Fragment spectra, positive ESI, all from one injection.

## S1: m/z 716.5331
(55.0549, 8) C4H7+
(67.0547, 12) C5H7+
(71.0861, 9) C5H11+
(81.0701, 9) C6H9+
(83.0858, 14) C6H11+
(95.0855, 12) C7H11+
(97.1014, 40) C7H13+
(107.0858, 12) C8H11+
(109.1014, 7) C8H13+
(125.0963, 61) C8H13O+
(153.0912, 9) C9H13O2+
(171.1021, 12) C9H15O3+
(189.1124, 52) C9H17O4+
(227.1282, 100) C12H19O4+
(228.1317, 10)
(245.1386, 10) C12H21O5+
(262.2527, 25) C18H32N+
(263.2561, 26)
(397.2229, 39)
(398.2289, 9)
(415.2335, 25) C21H35O8+
(511.4005, 26) C30H55O6+
Interpretation: Composition C39H74NO10+; not identified further. Likely class: Glycerolipids. Estimated probability 0.99. RT 5.8 min.

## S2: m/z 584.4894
(57.0705, 27) C4H9+
(60.0450, 71) C2H6NO+
(71.0859, 20) C5H11+
(81.0701, 61) C6H9+
(83.0493, 22) C5H7O+
(89.0597, 25)
(95.0856, 38) C7H11+
(99.0440, 19) C5H7O2+
(109.0652, 21) C7H9O+
(136.0758, 19) C8H10NO+
(137.0597, 28) C8H9O2+
(142.0863, 24) C7H12NO2+
(149.0965, 19) C10H13O+
(154.0866, 100) C8H12NO2+
(163.1121, 21) C11H15O+
(167.1070, 27) C10H15O2+
(172.0970, 53) C8H14NO3+
(191.1075, 35) C12H15O2+
(209.1175, 55) C12H17O3+
(227.2007, 35) C14H27O2+
(293.2107, 41) C18H29O3+
(584.4894, 51) C34H66NO6+ precursor
Interpretation: Tentative composition C34H66NO6+. Another ion of the same compound would help confirm this. Estimated probability 0.86. RT 6.2 min.

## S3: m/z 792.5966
(90.8670, 1)
(95.0104, 1) C3H4NaO2+
(112.0134, 1)
(113.0211, 3) C3H6NaO3+
(185.0422, 5) C6H10NaO5+
(203.0529, 4) C6H12NaO6+
(376.3189, 7)
(385.2189, 2)
(449.2895, 1) C24H42NaO6+
(464.2955, 1)
(482.3092, 15)
(483.3149, 2)
(519.4528, 1)
(612.5350, 2) C38H71NNaO3+ (loss of C6H12O6)
(630.5455, 1)
(792.5969, 100) C44H83NNaO9+ precursor
Interpretation: Likely formula C44H83NO9 ([M+Na]+, ion C44H83NNaO9+). Estimated probability 0.92. RT 6.7 min.

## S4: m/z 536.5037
(56.0500, 5) C3H6N+
(81.0701, 5) C6H9+
(82.0653, 5) C5H8N+
(94.0652, 5) C6H8N+
(95.0856, 6) C7H11+
(252.2686, 24) C17H34N+
(253.2723, 4)
(262.2529, 49) C18H32N+
(263.2561, 9)
(264.2685, 100) C18H34N+
(265.2720, 20)
(280.2635, 6) C18H34NO+
(281.2938, 5)
(282.2790, 26) C18H36NO+
(518.4929, 6) C34H64NO2+ (loss of H2O)
Interpretation: Lipid: Cer 34:2;O2 (C34H65NO3, [M+H]+). RT 6.6 min.

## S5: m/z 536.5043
(57.0704, 7) C4H9+
(60.0449, 100) C2H6NO+
(71.0859, 5) C5H11+
(81.0702, 6) C6H9+
(83.0857, 4) C6H11+
(95.0857, 8) C7H11+
(109.1015, 5) C8H13+
(252.2683, 5) C17H34N+
(256.2638, 5) C16H34NO+
(262.2530, 8) C18H32N+
(263.2354, 8)
(264.2683, 20) C18H34N+
(280.2634, 50) C18H34NO+
(281.2666, 8)
(281.2955, 7)
(282.2790, 32) C18H36NO+
(298.2740, 12) C18H36NO2+
(299.3053, 7)
Interpretation: Composition C34H66NO3+; not identified further. Estimated probability 0.99. RT 6.1 min.

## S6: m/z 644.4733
(57.0704, 12) C4H9+
(69.0703, 4) C5H9+
(71.0495, 35) C4H7O+
(71.0859, 10) C5H11+
(81.0701, 17) C6H9+
(83.0858, 5) C6H11+
(93.0702, 9) C7H9+
(95.0492, 11) C6H7O+
(95.0859, 19) C7H11+
(97.0649, 11) C6H9O+
(97.1013, 5) C7H13+
(99.0442, 100) C5H7O2+
(107.0859, 5) C8H11+
(109.0649, 10) C7H9O+
(109.1012, 12) C8H13+
(123.1170, 5) C9H15+
(125.0600, 5) C7H9O2+
(153.0907, 4) C9H13O2+
(262.2534, 4) C18H32N+
(447.3494, 5)
Interpretation: Likely formula C35H62O9 ([M+NH4]+, ion C35H66NO9+). Estimated probability 0.97. RT 5.7 min.

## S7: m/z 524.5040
(81.0702, 5) C6H9+
(82.0654, 7) C5H8N+
(93.0701, 4) C7H9+
(236.2371, 5) C16H30N+
(238.2532, 9) C16H32N+
(250.2531, 100) C17H32N+
(251.2565, 13)
(252.2685, 4) C17H34N+
(264.2685, 53) C18H34N+
(265.2711, 9)
(268.2630, 9) C17H34NO+
(282.2792, 6) C18H36NO+
(506.4941, 4) C33H64NO2+ (loss of H2O)
Interpretation: ceramide; Cer 33:1;O2; C33H65NO3; [M+H]+. Only the total of carbons and double bonds is known. RT 6.6 min.

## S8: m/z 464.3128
(57.0704, 9) C4H9+
(67.0546, 6) C5H7+
(69.0702, 6) C5H9+
(71.0859, 8) C5H11+
(81.0701, 11) C6H9+
(83.0857, 6) C6H11+
(84.0809, 10) C5H10N+
(89.0598, 14)
(95.0856, 10) C7H11+
(97.1012, 5) C7H13+
(98.9843, 8) H4O4P+
(109.1012, 8) C8H13+
(133.0860, 7)
(155.0105, 9) C3H8O5P+
(292.2995, 100) C20H38N+ (loss of C3H9O6P)
(293.3029, 23)
(310.3099, 65) C20H40NO+ (loss of C3H7O5P)
(311.3132, 15)
(390.2770, 8) C20H41NO4P+ (loss of C3H6O2)
(446.3032, 27) C23H45NO5P+ (loss of H2O)
(447.3035, 8)
(464.3137, 37) C23H47NO6P+ precursor
Interpretation: Likely formula C23H46NO6P ([M+H]+, ion C23H47NO6P+). Likely class: Glycerophospholipids. Estimated probability 0.96. RT 4.3 min.
Candidates for C23H46NO6P [M+H]+, with the chance of each: CCCCCC=CCC=CCCCCCCCCNCCOP(=O)(O)OCC(O)CO (in silico) 0.13; not listed 0.87

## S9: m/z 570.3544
(60.0812, 7) C3H10N+
(71.0859, 6) C5H11+
(81.0701, 5) C6H9+
(86.0966, 23) C5H12N+
(87.0442, 5) C4H7O2+
(89.0599, 15)
(95.0855, 5) C7H11+
(97.1013, 5) C7H13+
(104.1071, 93) C5H14NO+
(107.0857, 5) C8H11+
(109.1013, 5) C8H13+
(122.0602, 10) C7H8NO+
(124.9999, 9) C2H6O4P+
(125.0961, 7) C8H13O+
(133.0858, 8)
(142.9385, 5)
(158.0817, 7) C7H12NO3+
(184.0735, 100) C5H15NO4P+
(185.0766, 5)
(227.1283, 6) C12H19O4+
(227.2007, 5) C14H27O2+
(570.3576, 7) C30H53NO7P+ precursor
Interpretation: [M+H]+ of LPC 22:5, C30H52NO7P (rule-based lipid annotation). RT 4.1 min.

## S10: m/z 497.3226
(57.0341, 5) C3H5O+
(57.0705, 5) C4H9+
(69.0703, 6) C5H9+
(71.0860, 4) C5H11+
(83.0858, 6) C6H11+
(95.0857, 4) C7H11+
(97.1013, 7) C7H13+
(98.9843, 43) H4O4P+
(155.0106, 100) C3H8O5P+
(173.0213, 16) C3H10O6P+
(229.0475, 14) C6H14O7P+
Interpretation: [M+H]+ of LPG O-18:1, C24H49O8P. Estimated probability 0.95. RT 5.4 min.

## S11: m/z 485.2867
(57.0704, 17)
(71.0859, 15)
(81.0701, 6)
(83.0857, 5)
(85.1013, 10)
(89.0598, 4)
(95.0856, 9)
(98.9842, 7)
(109.1012, 5) C8H13+
(155.0105, 17) C3H8O5P+
(313.2732, 100) C19H37O3+ (loss of C3H9O6P)
(314.2766, 22)
(449.2661, 4) C22H42O7P+ (loss of 2 H2O)
Interpretation: Tentative: LPG 16:0 (C22H45O9P, [M+H]+). RT 4.3 min.

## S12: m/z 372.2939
(55.0548, 8) C4H7+
(57.0705, 7) C4H9+
(67.0546, 8) C5H7+
(69.0703, 15) C5H9+
(71.0860, 7) C5H11+
(76.0219, 10) C2H6NS+
(81.0702, 19) C6H9+
(83.0858, 17) C6H11+
(87.0265, 15) C4H7S+
(89.0599, 14)
(95.0857, 21) C7H11+
(97.1013, 15) C7H13+
(101.0420, 6) C5H9S+
(109.1013, 12) C8H13+
(111.1170, 6) C8H15+
(123.1171, 6) C9H15+
(133.0860, 8)
(268.3000, 35) C18H38N+ (loss of C3H4O2S)
(269.3036, 6)
(326.2875, 16) C20H40NS+ (loss of CH2O2)
(355.2666, 9) C21H39O2S+ (loss of NH3)
(372.2937, 100) C21H42NO2S+ precursor
Interpretation: Likely formula C21H41NO2S ([M+H]+, ion C21H42NO2S+). Likely class: Carboxylic acids and derivatives. Estimated probability 0.91. RT 5.4 min.
Candidates for C21H41NO2S [M+H]+, with the chance of each: CCCCCCCCCCCCCCCCCC1NC(C(=O)O)CS1 (in silico) 0.20; not listed 0.80

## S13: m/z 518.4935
(82.0653, 4) C5H8N+
(250.2531, 8) C17H32N+
(262.2528, 100) C18H32N+
(263.2563, 17)
(264.2685, 4) C18H34N+
(280.2631, 11) C18H34NO+
Interpretation: Composition C34H64NO2+; not identified further. Estimated probability 1.00. RT 6.5 min.

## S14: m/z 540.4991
(57.0705, 4) C4H9+
(81.0702, 5) C6H9+
(83.0859, 4) C6H11+
(95.0856, 4) C7H11+
(238.2531, 22) C16H32N+
(250.2531, 100) C17H32N+
(251.2565, 15)
(264.2689, 9) C18H34N+
(268.2635, 9) C17H34NO+
(492.4761, 6) C32H62NO2+ (loss of CH4O2)
(504.4784, 7) C33H62NO2+ (loss of 2 H2O)
Interpretation: Composition C33H66NO4+; not identified further. Estimated probability 1.00. RT 6.4 min.

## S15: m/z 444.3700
(57.0705, 26) C4H9+
(67.0548, 8) C5H7+
(69.0703, 42) C5H9+
(71.0859, 21) C5H11+
(81.0702, 24) C6H9+
(83.0858, 18) C6H11+
(85.1014, 14) C6H13+
(95.0857, 30) C7H11+
(97.0650, 60) C6H9O+
(97.1014, 20) C7H13+
(109.1014, 19) C8H13+
(111.1169, 12) C8H15+
(115.0755, 8) C6H11O2+
(123.1169, 12) C9H15+
(125.0599, 100) C7H9O2+
(126.0635, 6)
(137.1326, 6) C10H17+
(143.0705, 83) C7H11O3+
(144.0741, 6)
(267.2685, 11) C18H35O+ (loss of C7H15NO4)
(409.3319, 8) C25H45O4+ (loss of H2O + NH3)
(427.3493, 9)
Interpretation: Likely formula C25H46O5 ([M+NH4]+, ion C25H50NO5+). Estimated probability 0.97. RT 5.6 min.

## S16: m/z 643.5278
(55.0547, 1) C4H7+
(57.0341, 1) C3H5O+
(57.0704, 1) C4H9+
(67.0546, 1) C5H7+
(69.0703, 2) C5H9+
(71.0859, 1) C5H11+
(81.0701, 2) C6H9+
(83.0857, 3) C6H11+
(95.0856, 3) C7H11+
(97.1013, 2) C7H13+
(109.1016, 1) C8H13+
(121.1011, 2) C9H13+
(135.1169, 1) C10H15+
(305.2453, 3) C18H34NaO2+
(313.2719, 1)
(317.1729, 5)
(339.2893, 10)
(340.2918, 2)
(359.2185, 1)
(361.2712, 5) C21H38NaO3+
(519.9039, 1)
(643.5279, 100) C39H72NaO5+ precursor
Interpretation: [M+Na]+ of C39H72O5. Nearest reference: DG 18:1_18:1; the fit is partial. RT 6.7 min.

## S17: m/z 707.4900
(57.0704, 4) C4H9+
(58.0738, 1)
(60.0449, 1)
(67.0546, 1) C5H7+
(69.0702, 1) C5H9+
(71.0859, 4) C5H11+
(83.0857, 1) C6H11+
(85.1016, 3) C6H13+
(87.0442, 2) C4H7O2+
(89.0598, 10) C4H9O2+
(90.0630, 1)
(93.0699, 1) C7H9+
(95.0859, 1) C7H11+
(107.0855, 1) C8H11+
(109.1012, 2) C8H13+
(121.1012, 2) C9H13+
(133.0860, 4) C6H13O3+
(134.0896, 1)
(149.0958, 1) C10H13O+
(184.0736, 1) C9H12O4+•
(484.3994, 1)
(707.4922, 100) C35H72NaO12+ precursor
Interpretation: Likely formula C35H72O12 ([M+Na]+, ion C35H72NaO12+). Another ion of the same compound would help confirm this. Estimated probability 0.91. RT 4.5 min.

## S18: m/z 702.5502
(59.0497, 14) C3H7O+
(67.0547, 4) C5H7+
(71.0859, 4) C5H11+
(81.0700, 7) C6H9+
(87.0442, 5) C4H7O2+
(89.0599, 5)
(95.0857, 7) C7H11+
(238.2531, 20) C16H32N+
(250.2531, 100) C17H32N+
(251.2566, 15)
(252.2683, 4) C17H34N+
(264.2686, 20) C18H34N+
(268.2634, 6) C17H34NO+
(309.2786, 12) C20H37O2+
(504.4783, 14) C33H62NO2+ (loss of C6H14O7)
(505.4823, 6)
(522.4888, 7) C33H64NO3+ (loss of C6H12O6)
Interpretation: [M+H]+ of HexCer 33:1;O3, C39H75NO9. Estimated probability 0.93. RT 5.9 min.

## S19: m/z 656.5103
(57.0705, 38) C4H9+
(60.0450, 32)
(81.0703, 75) C6H9+
(89.0599, 36)
(93.0701, 35) C7H9+
(95.0494, 64) C6H7O+
(95.0857, 55) C7H11+
(97.0650, 31) C6H9O+
(99.0443, 100) C5H7O2+
(109.0650, 54) C7H9O+
(109.1016, 35) C8H13+
(121.1014, 37) C9H13+
(133.0860, 31)
(135.0805, 34) C9H11O+
(149.0963, 43) C10H13O+
(165.0914, 41) C10H13O2+
(167.1067, 45) C10H15O2+
(183.1020, 61) C10H15O3+
(273.1487, 36) C17H21O3+
(291.1594, 59) C17H23O4+
(309.1688, 62) C17H25O5+
(411.3645, 29)
Interpretation: Composition C37H70NO8+; not identified further. Estimated probability 0.97. RT 6.0 min.

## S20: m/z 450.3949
(57.0705, 23) C4H9+
(59.0497, 5) C3H7O+
(69.0703, 9) C5H9+
(71.0860, 21) C5H11+
(81.0702, 9) C6H9+
(83.0858, 8) C6H11+
(85.1015, 15) C6H13+
(89.0601, 7)
(95.0857, 12) C7H11+
(97.1015, 10) C7H13+
(99.0806, 5) C6H11O+
(107.0857, 5) C8H11+
(109.1011, 8) C8H13+
(111.1170, 8) C8H15+
(121.0649, 24) C8H9O+
(123.1169, 6) C9H15+
(133.1014, 6) C10H13+
(161.0965, 11) C11H13O+
(355.3372, 9) C26H43+ (loss of C2H9NO3)
(397.3474, 12) C28H45O+ (loss of 2 H2O + NH3)
(415.3574, 100) C28H47O2+ (loss of H2O + NH3)
(416.3617, 31)
Interpretation: Likely formula C28H48O3 ([M+NH4]+, ion C28H52NO3+). Estimated probability 0.99. RT 5.6 min.

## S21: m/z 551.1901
(89.0598, 10) C4H9O2+
(105.0336, 20) C7H5O+
(133.0860, 5) C6H13O3+
(149.0599, 100) C9H9O2+
(150.0632, 9)
(193.0860, 15) C11H13O3+
Interpretation: Composition C30H31O10+; not identified further. Estimated probability 0.99. RT 4.2 min.

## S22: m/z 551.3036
(81.0701, 15) C6H9+
(89.0598, 13)
(93.0701, 12) C7H9+
(95.0857, 33) C7H11+
(107.0857, 23) C8H11+
(109.1013, 14) C8H13+
(119.0856, 17) C9H11+
(121.1012, 23) C9H13+
(123.1172, 12) C9H15+
(125.0963, 9) C8H13O+
(131.0858, 14) C10H11+
(133.1013, 14) C10H13+
(135.1168, 20) C10H15+
(145.1013, 14) C11H13+
(149.0963, 18) C10H13O+
(161.1327, 12) C12H17+
(173.1326, 42) C13H17+
(175.1483, 15) C13H19+
(189.1639, 31) C14H21+
(217.1594, 15) C15H21O+
(317.2108, 11) C20H29O3+
(551.3038, 100) C30H47O7S+ precursor
Interpretation: Likely formula C30H46O7S ([M+H]+, ion C30H47O7S+). Likely class: Prenol lipids. Estimated probability 0.95. RT 3.7 min.
Candidates for C30H46O7S [M+H]+, with the chance of each: CC1(C(=O)O)CCC2(C)CCC3(C)C(=CC(=O)C4C5(C)CCC(OS(=O)(=O)O)C(C)(C)C5CCC43C)C2C1 (in silico) 0.19; not listed 0.81

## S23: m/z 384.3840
(55.0548, 23) C4H7+
(57.0705, 63) C4H9+
(69.0703, 86) C5H9+
(71.0859, 56) C5H11+
(81.0702, 40) C6H9+
(83.0858, 70) C6H11+
(85.1013, 38) C6H13+
(95.0857, 39) C7H11+
(97.0652, 13) C6H9O+
(97.1013, 77) C7H13+
(100.0759, 18) C5H10NO+
(107.0858, 17) C8H11+
(109.1013, 20) C8H13+
(111.1171, 33) C8H15+
(114.0916, 16) C6H12NO+
(121.0652, 16)
(121.1015, 18) C9H13+
(125.1327, 14) C9H17+
(128.1075, 14) C7H14NO+
(135.1171, 20) C10H15+
(366.3737, 26) C24H48NO+ (loss of H2O)
(384.3836, 100) C24H50NO2+ precursor
Interpretation: Composition C24H50NO2+; not identified further. Estimated probability 0.93. RT 6.1 min.

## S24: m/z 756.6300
(164.9204, 11)
(236.2374, 11) C16H30N+
(252.2701, 9) C17H34N+
(264.2685, 100) C18H34N+
(265.2722, 13)
Interpretation: Likely formula C44H85NO8 ([M+H]+, ion C44H86NO8+). Estimated probability 0.96. RT 7.4 min.

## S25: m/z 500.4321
(57.0704, 34) C4H9+
(69.0705, 16) C5H9+
(71.0859, 16) C5H11+
(81.0702, 51) C6H9+
(83.0857, 13) C6H11+
(85.1017, 14) C6H13+
(87.0442, 13) C4H7O2+
(95.0494, 100) C6H7O+
(95.0853, 47) C7H11+
(97.0649, 12) C6H9O+
(97.1013, 14) C7H13+
(98.9844, 33)
(99.0440, 16) C5H7O2+
(109.1014, 29) C8H13+
(111.0807, 42) C7H11O+
(113.0596, 14) C6H9O2+
(135.0806, 13) C9H11O+
(153.0916, 77) C9H13O2+
(167.0706, 13) C9H11O3+
(347.1791, 26)
(447.3458, 16)
(492.4059, 40)
Interpretation: C29H58NO5+ fits the precursor and fragments; [M+H]+ of C29H57NO5. Structure not assigned. RT 5.7 min.

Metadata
Sample origin: Homo sapiens
Mass spectrometer: Q Exactive
Sample metadata: method: C18 reverse phase, positive ESI, Q Exactive; time: day 2; material: feces; extract: ethanol-water (9:1)
Accession: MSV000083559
